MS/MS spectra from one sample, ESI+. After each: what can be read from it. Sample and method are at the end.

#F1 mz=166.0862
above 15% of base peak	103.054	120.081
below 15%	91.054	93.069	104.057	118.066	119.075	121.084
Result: [M+H]+ of Phenylalanine (C9H11NO2); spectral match. NC(Cc1ccccc1)C(=O)O. RT = 34 s.
Fragment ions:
120.081 C8H10N+ phenylalanine immonium
118.066 C8H8N+ loss of CH4O2
103.054 C8H7+ loss of CH5NO2
93.069 C7H9+ from *Cc1ccccc1
91.054 C7H7+ benzyl/tropylium

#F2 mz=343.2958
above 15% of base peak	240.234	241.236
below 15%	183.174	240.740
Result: Composition C19H39N2O3+; not identified further. Estimated probability 1.00. RT = 356 s.
Fragment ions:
240.234 C15H30NO+
183.174 C12H23O+

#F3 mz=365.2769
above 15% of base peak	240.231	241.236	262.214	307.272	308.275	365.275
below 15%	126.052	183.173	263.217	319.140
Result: Lauramidopropyl betaine, CCCCCCCCCCCC(=O)NCCC[N+](C)(C)CC(=O)[O-] or a close isomer (C19H38N2O3, [M+Na]+). Estimated probability 0.97. RT = 356 s.
Fragment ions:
365.275 precursor
240.231 C15H30NO+
183.173 C12H23O+
126.052 C4H9NNaO2+
Possible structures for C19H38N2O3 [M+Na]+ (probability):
Lauramidopropyl betaine, CCCCCCCCCCCC(=O)NCCC[N+](C)(C)CC(=O)[O-] (0.97)
something else (0.03)

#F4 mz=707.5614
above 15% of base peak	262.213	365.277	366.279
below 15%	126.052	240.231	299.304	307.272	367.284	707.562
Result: Composition C38H76N4NaO6+; not identified further. Estimated probability 0.98. RT = 356 s.
Fragment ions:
707.562 precursor
299.304 C18H39N2O+
240.231 C15H30NO+

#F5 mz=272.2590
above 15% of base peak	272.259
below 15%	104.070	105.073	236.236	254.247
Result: Composition C16H34NO2+; not identified further. Estimated probability 0.99. RT = 374 s.
Fragment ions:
272.259 precursor
254.247 C16H32NO+ loss of H2O
236.236 C16H30N+ loss of 2 H2O
104.070 C4H10NO2+
Possible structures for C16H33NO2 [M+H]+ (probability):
2-(Dodecyldimethylammonio)acetate, CCCCCCCCCCCC[N+](C)(C)CC(=O)[O-] (0.37)
something else (0.63)

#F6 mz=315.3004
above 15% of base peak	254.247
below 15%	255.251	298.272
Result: Likely formula C18H38N2O2 ([M+H]+, ion C18H39N2O2+). Estimated probability 0.99. RT = 386 s.
Fragment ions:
298.272 C18H36NO2+ loss of NH3
254.247 C16H32NO+ loss of C2H7NO
Possible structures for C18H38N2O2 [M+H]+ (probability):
N-[2-(2-hydroxyethylamino)ethyl]tetradecanamide, CCCCCCCCCCCCCC(=O)NCCNCCO (0.30)
N-(2-aminoethyl)-N-(2-hydroxyethyl)tetradecanamide, CCCCCCCCCCCCCC(=O)N(CCN)CCO (0.07)
something else (0.63)

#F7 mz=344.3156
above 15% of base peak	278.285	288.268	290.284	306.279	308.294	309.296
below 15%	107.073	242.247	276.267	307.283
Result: Likely formula C20H41NO3 ([M+H]+, ion C20H42NO3+). Estimated probability 0.99. RT = 409 s.
Fragment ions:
308.294 C20H38NO+ loss of 2 H2O
290.284 C20H36N+ loss of 3 H2O
278.285 C19H36N+ loss of CH6O3
276.267 C19H34N+ loss of CH8O3
242.247 C15H32NO+

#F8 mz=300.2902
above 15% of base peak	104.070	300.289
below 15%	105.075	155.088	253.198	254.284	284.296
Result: Composition C18H38NO2+; not identified further. Estimated probability 0.96. RT = 425 s.
Fragment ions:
300.289 precursor
254.284 C17H36N+ loss of CH2O2
104.070 C4H10NO2+

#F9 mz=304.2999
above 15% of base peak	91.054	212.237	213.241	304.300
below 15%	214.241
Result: Benzododecinium, CCCCCCCCCCCC[N+](C)(C)Cc1ccccc1 or a close isomer (C21H38N, [M]+). Likely class: Benzene and substituted derivatives. Estimated probability 0.97. RT = 431 s.
Fragment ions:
304.300 precursor
212.237 C14H30N+ loss of C7H8
91.054 C7H7+
Possible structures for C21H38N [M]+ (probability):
Benzododecinium, CCCCCCCCCCCC[N+](C)(C)Cc1ccccc1 (0.97)
something else (0.03)

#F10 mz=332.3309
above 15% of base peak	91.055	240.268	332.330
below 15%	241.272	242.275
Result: Benzyl-dimethyl-tetradecylammonium, CCCCCCCCCCCCCC[N+](C)(C)Cc1ccccc1 or a close isomer (C23H42N, [M]+). Estimated probability 0.97. RT = 474 s.
Fragment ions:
332.330 precursor
240.268 C16H34N+ loss of C7H8
91.055 C7H7+
Possible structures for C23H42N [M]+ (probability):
Benzyl-dimethyl-tetradecylammonium, CCCCCCCCCCCCCC[N+](C)(C)Cc1ccccc1 (0.97)
something else (0.03)

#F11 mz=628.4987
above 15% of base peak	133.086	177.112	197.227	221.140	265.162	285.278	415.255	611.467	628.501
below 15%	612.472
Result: Likely formula C32H66O10 ([M+NH4]+, ion C32H70NO10+). Likely class: Organooxygen compounds. Estimated probability 0.99. RT = 564 s.
Fragment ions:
628.501 precursor
611.467 C32H67O10+ loss of NH3
415.255 C18H39O10+
285.278 C18H37O2+
265.162 C12H25O6+
221.140 C10H21O5+
197.227 C14H29+
177.112 C8H17O4+
133.086 C6H13O3+
Possible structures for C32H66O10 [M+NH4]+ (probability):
CCCCCCCCCCCCCCOCCOCCOCCOCCOCCOCCOCCOCCOCCO (0.49)
something else (0.51)

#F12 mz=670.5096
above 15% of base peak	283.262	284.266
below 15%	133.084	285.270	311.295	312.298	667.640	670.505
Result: No annotation. RT = 591 s

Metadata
Organism listed for the study: Homo sapiens
Acquired on: maXis
Preparation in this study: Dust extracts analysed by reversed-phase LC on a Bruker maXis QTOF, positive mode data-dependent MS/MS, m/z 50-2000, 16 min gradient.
Material: child mattress dust
Health: no asthma
Title: Mattress Dust
